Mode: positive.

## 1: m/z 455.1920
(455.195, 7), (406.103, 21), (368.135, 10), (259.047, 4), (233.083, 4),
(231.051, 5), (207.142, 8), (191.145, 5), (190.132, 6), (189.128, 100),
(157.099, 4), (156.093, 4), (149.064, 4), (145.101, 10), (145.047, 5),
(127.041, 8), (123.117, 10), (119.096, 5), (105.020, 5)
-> Ion formula C22H31O10+; adduct and structure open. Estimated probability 0.99. Elutes at 2.2 min.
Peak assignments: 455.195 = C22H31O10+ precursor | 259.047 = C10H11O8+ | 233.083 = C13H13O4+ | 231.051 = C9H11O7+ | 191.145 = C13H19O+ | 189.128 = C13H17O+ | 145.101 = C11H13+ | 123.117 = C9H15+

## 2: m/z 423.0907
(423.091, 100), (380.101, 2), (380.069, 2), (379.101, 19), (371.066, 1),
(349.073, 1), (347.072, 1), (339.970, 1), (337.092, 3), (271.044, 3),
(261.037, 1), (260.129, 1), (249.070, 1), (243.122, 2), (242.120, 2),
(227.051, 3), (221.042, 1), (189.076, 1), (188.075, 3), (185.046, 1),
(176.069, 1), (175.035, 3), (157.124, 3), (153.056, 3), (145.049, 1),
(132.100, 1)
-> Ion C17H20NaO11+, likely [M+Na]+ of C17H20O11; structure open. Estimated probability 0.93. Elutes at 2.4 min.
Peak assignments: 423.091 = C17H20NaO11+ precursor | 379.101 = C16H20NaO9+ | 347.072 = C15H16NaO8+ | 261.037 = C11H10NaO6+ | 221.042 = C9H10NaO5+ | 185.046 = C8H9O5+ | 157.124 = C9H17O2+ | 153.056 = C8H9O3+ | 145.049 = C6H9O4+

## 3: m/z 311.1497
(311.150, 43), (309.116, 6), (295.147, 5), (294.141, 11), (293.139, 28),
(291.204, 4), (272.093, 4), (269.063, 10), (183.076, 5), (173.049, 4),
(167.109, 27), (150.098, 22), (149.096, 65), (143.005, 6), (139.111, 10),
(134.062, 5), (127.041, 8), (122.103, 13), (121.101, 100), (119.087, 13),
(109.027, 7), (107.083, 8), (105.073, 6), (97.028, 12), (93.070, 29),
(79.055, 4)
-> Ion formula C16H23O6+; adduct and structure open. May be an in-source fragment. Estimated probability 1.00. Elutes at 3.1 min.
Peak assignments: 311.150 = C16H23O6+ precursor | 293.139 = C16H21O5+ | 149.096 = C10H13O+ | 139.111 = C9H15O+ | 127.041 = C6H7O3+ | 121.101 = C9H13+ | 119.087 = C9H11+ | 109.027 = C6H5O2+ | 97.028 = C5H5O2+ | 93.070 = C7H9+ | 79.055 = C6H7+

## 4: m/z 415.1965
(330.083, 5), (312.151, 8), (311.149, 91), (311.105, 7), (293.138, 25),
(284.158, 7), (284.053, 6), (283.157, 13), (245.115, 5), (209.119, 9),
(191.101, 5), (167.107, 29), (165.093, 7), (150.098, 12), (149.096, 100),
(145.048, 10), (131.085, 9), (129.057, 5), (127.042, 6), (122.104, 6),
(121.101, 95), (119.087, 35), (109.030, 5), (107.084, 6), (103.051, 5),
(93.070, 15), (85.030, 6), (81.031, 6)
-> Ion formula C20H31O9+; adduct and structure open. Estimated probability 0.99. Elutes at 3.1 min.
Peak assignments: 311.149 = C16H23O6+ | 293.138 = C16H21O5+ | 283.157 = C15H23O5+ | 209.119 = C12H17O3+ | 167.107 = C10H15O2+ | 149.096 = C10H13O+ | 131.085 = C10H11+ | 121.101 = C9H13+ | 109.030 = C6H5O2+ | 93.070 = C7H9+ | 85.030 = C4H5O2+

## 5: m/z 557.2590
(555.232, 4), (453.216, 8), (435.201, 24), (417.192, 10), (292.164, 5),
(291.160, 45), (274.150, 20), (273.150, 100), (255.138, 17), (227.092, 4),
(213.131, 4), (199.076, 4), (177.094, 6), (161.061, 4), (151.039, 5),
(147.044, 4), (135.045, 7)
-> Ion C27H41O12+, likely [M+H]+ of C27H40O12; structure open. Estimated probability 0.91. Elutes at 3.5 min.
Peak assignments: 453.216 = C23H33O9+ | 435.201 = C23H31O8+ | 291.160 = C17H23O4+ | 273.150 = C17H21O3+ | 255.138 = C17H19O2+ | 227.092 = C11H15O5+ | 199.076 = C13H11O2+ | 161.061 = C10H9O2+ | 151.039 = C8H7O3+ | 147.044 = C9H7O2+ | 135.045 = C8H7O2+

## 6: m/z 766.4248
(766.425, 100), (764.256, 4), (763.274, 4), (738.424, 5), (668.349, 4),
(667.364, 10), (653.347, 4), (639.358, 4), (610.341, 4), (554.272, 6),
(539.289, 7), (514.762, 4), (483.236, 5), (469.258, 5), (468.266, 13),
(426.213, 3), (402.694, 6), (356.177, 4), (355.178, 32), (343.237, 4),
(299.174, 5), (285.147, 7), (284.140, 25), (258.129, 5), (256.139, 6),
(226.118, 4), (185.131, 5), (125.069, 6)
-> Ion C38H56N9O8+, likely [M+H]+ of C38H55N9O8; structure open. Class: Carboxylic acids and derivatives. Estimated probability 0.90. Elutes at 4.3 min.
Peak assignments: 766.425 = C38H56N9O8+ precursor | 668.349 = C32H46N9O7+ | 667.364 = C33H47N8O7+ | 639.358 = C32H47N8O6+ | 284.140 = C16H18N3O2+

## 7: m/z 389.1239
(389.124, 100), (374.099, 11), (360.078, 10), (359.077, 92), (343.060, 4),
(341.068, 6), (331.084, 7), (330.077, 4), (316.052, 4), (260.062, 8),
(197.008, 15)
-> Ion C20H21O8+, likely [M+H]+ of C20H20O8; structure open. Class: Flavonoids. Estimated probability 0.96. Elutes at 4.4 min.
Peak assignments: 389.124 = C20H21O8+ precursor | 359.077 = C18H15O8+ | 341.068 = C18H13O7+ | 331.084 = C17H15O7+ | 197.008 = C8H5O6+
Chance of each structure for C20H20O8 [M+H]+: 5-Demethylnobiletin, COc1ccc(-c2cc(=O)c3c(O)c(OC)c(OC)c(OC)c3o2)cc1OC: 10% | UNII-8YB4C23QVN, COc1ccc(-c2cc(=O)c3c(OC)c(OC)c(O)c(OC)c3o2)cc1OC: 7% | 4'-hydroxy-3',5,6,7,8-pentamethoxyflavone, COc1cc(-c2cc(=O)c3c(OC)c(OC)c(OC)c(OC)c3o2)ccc1O: 3% | none of these: 80%

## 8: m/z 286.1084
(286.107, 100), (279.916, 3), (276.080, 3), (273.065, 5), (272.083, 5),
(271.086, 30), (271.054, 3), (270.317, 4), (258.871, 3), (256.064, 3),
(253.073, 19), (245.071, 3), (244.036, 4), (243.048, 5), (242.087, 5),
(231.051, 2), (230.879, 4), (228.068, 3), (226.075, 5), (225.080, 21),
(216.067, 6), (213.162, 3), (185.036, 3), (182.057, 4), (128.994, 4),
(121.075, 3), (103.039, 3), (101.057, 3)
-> Ion C16H16NO4+, likely [M+H]+ of C16H15NO4; structure open. Estimated probability 0.94. Elutes at 4.9 min.
Peak assignments: 286.107 = C16H16NO4+ precursor | 228.068 = C13H10NO3+ | 216.067 = C12H10NO3+ | 103.039 = C4H7O3+
Chance of each structure for C16H15NO4 [M+H]+: Arborinine, COc1cc2c(c(O)c1OC)c(=O)c1ccccc1n2C: 10% | 1-Hydroxy-3,4-dimethoxy-10-methylacridan-9-one, COc1cc(O)c2c(=O)c3ccccc3n(C)c2c1OC: 7% | 2-hydroxy-1,3-dimethoxy-10-methylacridin-9-one, COc1cc2c(c(OC)c1O)c(=O)c1ccccc1n2C: 6% | 3-hydroxy-1,4-dimethoxy-10-methylacridin-9-one, COc1cc(O)c(OC)c2c1c(=O)c1ccccc1n2C: 3% | none of these: 74%

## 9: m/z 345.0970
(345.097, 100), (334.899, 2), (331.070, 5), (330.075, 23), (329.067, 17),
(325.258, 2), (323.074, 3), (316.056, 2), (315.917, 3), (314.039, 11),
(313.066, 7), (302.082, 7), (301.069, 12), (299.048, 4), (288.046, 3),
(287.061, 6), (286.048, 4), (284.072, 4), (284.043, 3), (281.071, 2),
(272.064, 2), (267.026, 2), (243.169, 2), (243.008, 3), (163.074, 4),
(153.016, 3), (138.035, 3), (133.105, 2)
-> Ion C18H17O7+, likely [M+H]+ of C18H16O7; structure open. Class: Flavonoids. Estimated probability 0.91. Elutes at 5.1 min.
Peak assignments: 345.097 = C18H17O7+ precursor | 329.067 = C17H13O7+ | 301.069 = C16H13O6+ | 163.074 = C10H11O2+

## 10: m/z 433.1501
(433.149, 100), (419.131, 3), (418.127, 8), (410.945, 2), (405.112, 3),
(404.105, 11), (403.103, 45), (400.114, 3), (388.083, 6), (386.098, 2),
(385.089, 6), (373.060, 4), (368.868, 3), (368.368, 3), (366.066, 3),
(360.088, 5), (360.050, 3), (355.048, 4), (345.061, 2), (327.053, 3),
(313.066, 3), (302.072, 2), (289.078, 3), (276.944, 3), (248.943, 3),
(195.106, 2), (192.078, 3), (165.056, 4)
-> Ion C22H25O9+, likely [M+H]+ of C22H24O9; structure open. Class: Flavonoids. Estimated probability 0.90. Elutes at 5.5 min.
Peak assignments: 433.149 = C22H25O9+ precursor | 403.103 = C20H19O9+ | 345.061 = C17H13O8+ | 165.056 = C9H9O3+

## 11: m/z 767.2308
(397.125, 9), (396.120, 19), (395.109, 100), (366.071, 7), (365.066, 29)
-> Ion formula C40H40NaO14+; adduct and structure open. Class: Flavonoids. Estimated probability 1.00. Elutes at 5.7 min.

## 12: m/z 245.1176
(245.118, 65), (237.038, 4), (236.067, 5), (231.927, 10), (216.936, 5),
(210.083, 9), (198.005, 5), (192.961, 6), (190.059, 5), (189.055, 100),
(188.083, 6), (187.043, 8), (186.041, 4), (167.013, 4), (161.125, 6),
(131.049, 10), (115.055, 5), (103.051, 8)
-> Ion C15H17O3+, likely [M+H]+ of C15H16O3; structure open. Class: Coumarins and derivatives. Estimated probability 0.95. Elutes at 6.3 min.
Peak assignments: 245.118 = C15H17O3+ precursor | 189.055 = C11H9O3+ | 131.049 = C9H7O+ | 115.055 = C9H7+
Chance of each structure for C15H16O3 [M+H]+: Osthole, COc1ccc2ccc(=O)oc2c1CC=C(C)C: 34% | 7-methoxy-8-pent-2-enylchromen-2-one, CCC=CCc1c(OC)ccc2ccc(=O)oc12: 8% | none of these: 58%

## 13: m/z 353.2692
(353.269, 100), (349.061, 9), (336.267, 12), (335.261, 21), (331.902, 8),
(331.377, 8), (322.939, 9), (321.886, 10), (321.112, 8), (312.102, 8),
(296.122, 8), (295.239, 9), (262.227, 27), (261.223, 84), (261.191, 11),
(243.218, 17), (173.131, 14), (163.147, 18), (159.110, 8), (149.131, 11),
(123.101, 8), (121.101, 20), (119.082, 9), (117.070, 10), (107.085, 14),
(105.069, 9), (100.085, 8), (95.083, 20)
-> Ion formula C21H37O4+; adduct and structure open. Estimated probability 0.93. Elutes at 6.9 min.
Peak assignments: 353.269 = C21H37O4+ precursor | 335.261 = C21H35O3+ | 261.223 = C18H29O+ | 163.147 = C12H19+ | 121.101 = C9H13+ | 117.070 = C9H9+ | 107.085 = C8H11+

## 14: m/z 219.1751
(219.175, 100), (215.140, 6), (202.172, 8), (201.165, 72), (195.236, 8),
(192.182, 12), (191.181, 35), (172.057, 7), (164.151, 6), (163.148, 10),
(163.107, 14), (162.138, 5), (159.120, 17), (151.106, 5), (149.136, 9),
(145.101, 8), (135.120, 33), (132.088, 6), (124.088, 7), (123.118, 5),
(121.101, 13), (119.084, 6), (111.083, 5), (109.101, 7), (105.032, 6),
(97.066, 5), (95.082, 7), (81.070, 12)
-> Ion formula C15H23O+; adduct and structure open. Estimated probability 0.99. Elutes at 8.1 min.
Peak assignments: 219.175 = C15H23O+ precursor | 201.165 = C15H21+ | 191.181 = C14H23+ | 163.148 = C12H19+ | 145.101 = C11H13+ | 123.118 = C9H15+ | 121.101 = C9H13+ | 109.101 = C8H13+ | 97.066 = C6H9O+ | 81.070 = C6H9+

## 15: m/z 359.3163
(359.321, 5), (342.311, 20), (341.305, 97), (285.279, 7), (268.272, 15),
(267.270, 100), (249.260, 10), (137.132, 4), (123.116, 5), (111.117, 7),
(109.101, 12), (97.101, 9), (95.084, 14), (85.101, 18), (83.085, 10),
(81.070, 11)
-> Tentative: MG 18:0 (C21H42O4, [M+H]+). Class: monoacylglycerol. Elutes at 10.4 min.
Peak assignments: 359.321 = C21H43O4+ precursor | 341.305 = C21H41O3+ | 285.279 = C18H37O2+ | 267.270 = C18H35O+ | 249.260 = C18H33+ | 137.132 = C10H17+ | 123.116 = C9H15+ | 111.117 = C8H15+ | 109.101 = C8H13+ | 97.101 = C7H13+ | 85.101 = C6H13+ | 83.085 = C6H11+ | 81.070 = C6H9+

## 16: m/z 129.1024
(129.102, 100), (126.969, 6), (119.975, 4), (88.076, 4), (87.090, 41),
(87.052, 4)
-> Ion C6H13N2O+, likely [M+H]+ of C6H12N2O; structure open. Estimated probability 0.92. Elutes at 14.6 min.
Peak assignments: 129.102 = C6H13N2O+ precursor | 88.076 = C4H10NO+ | 87.090 = C4H11N2+
Chance of each structure for C6H12N2O [M+H]+: 1-Acetylpiperazine, CC(=O)N1CCNCC1: 32% | N-[2-(aziridin-1-yl)ethyl]acetamide, CC(=O)NCCN1CC1: 7% | N-(2-iminopropyl)-N-methylacetamide, CC(=N)CN(C)C(C)=O: 3% | none of these: 58%

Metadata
Species: Citrus sinensis
Mass spectrometer: maXis 4G
Preparation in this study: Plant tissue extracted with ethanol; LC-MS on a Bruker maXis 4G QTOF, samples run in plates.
Sample: hlb disease rating: 5; material: Leaf; health: Sick; genotype: rootstock: Swingle; strain: Hamlin
Data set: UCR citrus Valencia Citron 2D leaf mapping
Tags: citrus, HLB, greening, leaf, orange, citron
